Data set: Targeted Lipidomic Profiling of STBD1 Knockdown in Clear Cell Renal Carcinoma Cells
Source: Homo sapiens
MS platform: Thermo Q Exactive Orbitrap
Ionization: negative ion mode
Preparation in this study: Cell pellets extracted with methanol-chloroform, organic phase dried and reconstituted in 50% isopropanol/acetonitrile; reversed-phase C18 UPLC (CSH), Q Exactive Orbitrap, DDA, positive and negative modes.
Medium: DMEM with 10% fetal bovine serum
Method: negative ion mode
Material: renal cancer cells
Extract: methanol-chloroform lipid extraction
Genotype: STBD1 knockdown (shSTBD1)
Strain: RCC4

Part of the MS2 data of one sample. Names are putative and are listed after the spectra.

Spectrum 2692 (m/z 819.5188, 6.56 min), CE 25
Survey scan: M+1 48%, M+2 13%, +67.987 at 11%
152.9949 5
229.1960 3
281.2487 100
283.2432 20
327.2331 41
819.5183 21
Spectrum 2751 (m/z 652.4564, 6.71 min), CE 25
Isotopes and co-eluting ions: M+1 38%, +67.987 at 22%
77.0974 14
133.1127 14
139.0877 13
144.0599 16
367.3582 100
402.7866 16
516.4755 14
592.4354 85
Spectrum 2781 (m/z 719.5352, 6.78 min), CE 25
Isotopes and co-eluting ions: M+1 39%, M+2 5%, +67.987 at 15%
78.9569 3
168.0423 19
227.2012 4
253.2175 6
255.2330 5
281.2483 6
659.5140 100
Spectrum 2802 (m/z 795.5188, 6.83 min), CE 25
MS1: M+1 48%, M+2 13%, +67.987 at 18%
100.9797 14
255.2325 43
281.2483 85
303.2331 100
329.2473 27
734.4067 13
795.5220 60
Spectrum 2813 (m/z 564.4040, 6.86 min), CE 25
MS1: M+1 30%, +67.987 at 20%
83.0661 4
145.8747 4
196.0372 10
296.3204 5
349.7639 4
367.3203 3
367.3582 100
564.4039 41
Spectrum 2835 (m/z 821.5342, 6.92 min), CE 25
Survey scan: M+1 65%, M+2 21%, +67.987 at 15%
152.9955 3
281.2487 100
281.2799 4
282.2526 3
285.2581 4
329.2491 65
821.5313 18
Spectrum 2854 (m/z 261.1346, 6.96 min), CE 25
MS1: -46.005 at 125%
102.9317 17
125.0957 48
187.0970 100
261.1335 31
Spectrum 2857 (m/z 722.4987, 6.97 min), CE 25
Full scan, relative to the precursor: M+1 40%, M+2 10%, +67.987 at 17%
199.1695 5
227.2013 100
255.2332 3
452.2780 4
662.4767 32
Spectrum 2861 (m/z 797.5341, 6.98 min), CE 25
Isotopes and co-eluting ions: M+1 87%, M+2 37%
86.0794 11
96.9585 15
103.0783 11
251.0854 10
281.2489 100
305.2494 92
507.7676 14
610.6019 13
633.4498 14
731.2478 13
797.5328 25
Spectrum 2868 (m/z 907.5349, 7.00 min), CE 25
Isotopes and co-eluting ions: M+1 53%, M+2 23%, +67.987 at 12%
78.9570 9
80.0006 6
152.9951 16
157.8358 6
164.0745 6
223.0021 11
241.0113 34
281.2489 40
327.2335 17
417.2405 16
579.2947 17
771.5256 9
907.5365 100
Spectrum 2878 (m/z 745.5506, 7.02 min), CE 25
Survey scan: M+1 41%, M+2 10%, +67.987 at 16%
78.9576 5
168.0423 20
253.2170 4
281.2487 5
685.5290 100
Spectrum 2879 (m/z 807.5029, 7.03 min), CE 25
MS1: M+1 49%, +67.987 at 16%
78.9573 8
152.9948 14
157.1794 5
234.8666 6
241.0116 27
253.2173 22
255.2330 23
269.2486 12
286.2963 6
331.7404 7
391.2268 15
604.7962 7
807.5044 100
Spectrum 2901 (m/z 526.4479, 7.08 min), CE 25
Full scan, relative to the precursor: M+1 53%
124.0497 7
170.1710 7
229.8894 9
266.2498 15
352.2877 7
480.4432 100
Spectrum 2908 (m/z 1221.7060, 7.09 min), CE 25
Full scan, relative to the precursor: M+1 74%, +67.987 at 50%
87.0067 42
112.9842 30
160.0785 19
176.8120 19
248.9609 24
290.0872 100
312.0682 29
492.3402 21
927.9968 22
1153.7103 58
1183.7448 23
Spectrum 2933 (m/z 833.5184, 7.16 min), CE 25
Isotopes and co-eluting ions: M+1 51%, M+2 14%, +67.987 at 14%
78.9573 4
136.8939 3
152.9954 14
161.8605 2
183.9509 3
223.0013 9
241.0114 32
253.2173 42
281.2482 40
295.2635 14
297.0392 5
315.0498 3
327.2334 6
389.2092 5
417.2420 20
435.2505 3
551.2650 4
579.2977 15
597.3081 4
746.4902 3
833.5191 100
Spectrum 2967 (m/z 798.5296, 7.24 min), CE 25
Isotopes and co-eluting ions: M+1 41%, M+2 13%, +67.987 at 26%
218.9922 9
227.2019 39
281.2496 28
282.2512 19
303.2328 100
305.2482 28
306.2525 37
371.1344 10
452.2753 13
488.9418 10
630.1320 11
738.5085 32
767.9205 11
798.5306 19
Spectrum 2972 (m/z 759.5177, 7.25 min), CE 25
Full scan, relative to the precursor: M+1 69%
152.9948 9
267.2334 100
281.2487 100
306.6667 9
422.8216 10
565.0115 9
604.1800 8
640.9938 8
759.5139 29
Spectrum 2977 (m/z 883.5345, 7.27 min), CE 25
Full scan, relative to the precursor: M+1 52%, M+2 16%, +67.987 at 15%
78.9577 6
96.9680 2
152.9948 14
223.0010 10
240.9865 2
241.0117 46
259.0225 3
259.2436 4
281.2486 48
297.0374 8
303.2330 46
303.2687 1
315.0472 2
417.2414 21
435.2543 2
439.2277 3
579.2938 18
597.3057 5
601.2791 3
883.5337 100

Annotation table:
2692 (819.5188): Level 3: PG 18:1_22:6 | C46H77O10P | [M-H]-. Double-bond positions are not determined.
Peaks: 819.5183 = precursor; 327.2331 = C22H31O2-; 283.2432 = C21H31-; 281.2487 = C18H33O2-; 152.9949 = C3H6O5P-
2751 (652.4564): Level 3: LPC 24:0 | C32H66NO7P | [M+HCOO]-. The spectrum gives chain length, not branching or attachment site.
Peaks: 592.4354 = C31H63NO7P- (C2H4O2 lost); 367.3582 = C24H47O2-
2781 (719.5352): Level 3: SM 32:1;O2 | C37H75N2O6P | [M+HCOO]-.
Peaks: 659.5140 = C36H72N2O6P- (C2H4O2 lost); 281.2483 = C18H33O2-; 255.2330 = C16H31O2-; 253.2175 = C16H29O2-; 227.2012 = C14H27O2-; 168.0423 = C4H11NO4P-
2802 (795.5188): Ion formula probably C44H76O10P-.
Peaks: 795.5220 = precursor; 303.2331 = C20H31O2-; 281.2483 = C18H33O2-; 255.2325 = C16H31O2-
2813 (564.4040): [M-H]- of LPE 24:0, C29H60NO7P (rule-based lipid annotation). Branching and the place of the chain on the backbone are not determined.
Peaks: 564.4039 = precursor; 367.3582 = C24H47O2- (C5H12NO5P lost); 196.0372 = C5H11NO5P-
2835 (821.5342): Lipid: PG 18:1_22:5 (C46H79O10P, [M-H]-). Chain lengths come from the fragments; sn-positions and double-bond positions are open.
Peaks: 821.5313 = precursor; 329.2491 = C22H33O2-; 281.2487 = C18H33O2-
2854 (261.1346): The ion is C12H21O6-.
Peaks: 261.1335 = precursor; 187.0970 = C9H15O4- (C3H6O2 lost)
2857 (722.4987): Level 3: PC 14:0_14:0 | C36H72NO8P | [M+HCOO]-.
Peaks: 662.4767 = C35H69NO8P- (C2H4O2 lost); 452.2780 = C21H43NO7P-; 227.2013 = C14H27O2-; 199.1695 = C12H23O2-
2861 (797.5341): Likely formula C44H79O10P ([M-H]-, ion C44H78O10P-). Class: Glycerophospholipids.
Peaks: 797.5328 = precursor; 633.4498 = C34H66O8P- (C10H12O2 lost); 305.2494 = C20H33O2-; 281.2489 = C18H33O2-
2868 (907.5349): Level 3: PI 18:1_22:6 | C49H81O13P | [M-H]-. Chain lengths come from the fragments; sn-positions and double-bond positions are open.
Peaks: 907.5365 = precursor; 579.2947 = C27H48O11P-; 417.2405 = C21H38O6P-; 327.2335 = C22H31O2-; 281.2489 = C18H33O2-; 241.0113 = C6H10O8P-; 223.0021 = C6H8O7P-; 152.9951 = C3H6O5P-
2878 (745.5506): SM 34:2;O2, C39H77N2O6P, [M+HCOO]-; sphingomyelin by its class-specific fragments. Only the total of carbons and double bonds is known.
Peaks: 685.5290 = C38H74N2O6P- (C2H4O2 lost); 281.2487 = C18H33O2-; 168.0423 = C4H11NO4P-
2879 (807.5029): Fragments are those of a phosphatidylinositol. Mass fits PI 16:0_16:1, C41H77O13P, as [M-H]-.
Peaks: 807.5044 = precursor; 391.2268 = C26H31O3-; 269.2486 = C17H33O2-; 255.2330 = C16H31O2-; 253.2173 = C16H29O2-; 241.0116 = C6H10O8P-; 152.9948 = C3H6O5P-
2901 (526.4479): The ion is C31H60NO5-.
Peaks: 480.4432 = C30H58NO3- (CH2O2 lost); 266.2498 = C17H32NO-
2908 (1221.7060): Unknown.
2933 (833.5184): Head-group and chain ions give phosphatidylinositol: PI 16:1_18:1, C43H79O13P, [M-H]-.
Peaks: 833.5191 = precursor; 435.2505 = C21H40O7P-; 417.2420 = C21H38O6P-; 389.2092 = C19H34O6P-; 327.2334 = C22H31O2-; 295.2635 = C19H35O2-; 281.2482 = C18H33O2-; 253.2173 = C16H29O2-; 241.0114 = C6H10O8P-; 223.0013 = C6H8O7P-; 152.9954 = C3H6O5P-
2967 (798.5296): Lipid: PC 14:0_20:4 (C42H76NO8P, [M+HCOO]-). Chain lengths come from the fragments; sn-positions and double-bond positions are open.
Peaks: 798.5306 = precursor; 738.5085 = C41H73NO8P- (C2H4O2 lost); 305.2482 = C20H33O2-; 303.2328 = C20H31O2-; 281.2496 = C18H33O2-; 227.2019 = C14H27O2-
2972 (759.5177): Lipid: PG 17:1_18:1 (C41H77O10P, [M-H]-). Double-bond positions are not determined.
Peaks: 759.5139 = precursor; 281.2487 = C18H33O2-; 267.2334 = C17H31O2-; 152.9948 = C3H6O5P-
2977 (883.5345): Head-group and chain ions give phosphatidylinositol: PI 18:1_20:4, C47H81O13P, [M-H]-. Double-bond positions are not determined.
Peaks: 883.5337 = precursor; 601.2791 = C29H46O11P-; 597.3057 = C27H50O12P-; 579.2938 = C27H48O11P-; 439.2277 = C30H31O3-; 417.2414 = C21H38O6P-; 303.2330 = C20H31O2-; 297.0374 = C9H14O9P-; 281.2486 = C18H33O2-; 259.2436 = C19H31-; 259.0225 = C6H12O9P-; 241.0117 = C6H10O8P-; 223.0010 = C6H8O7P-
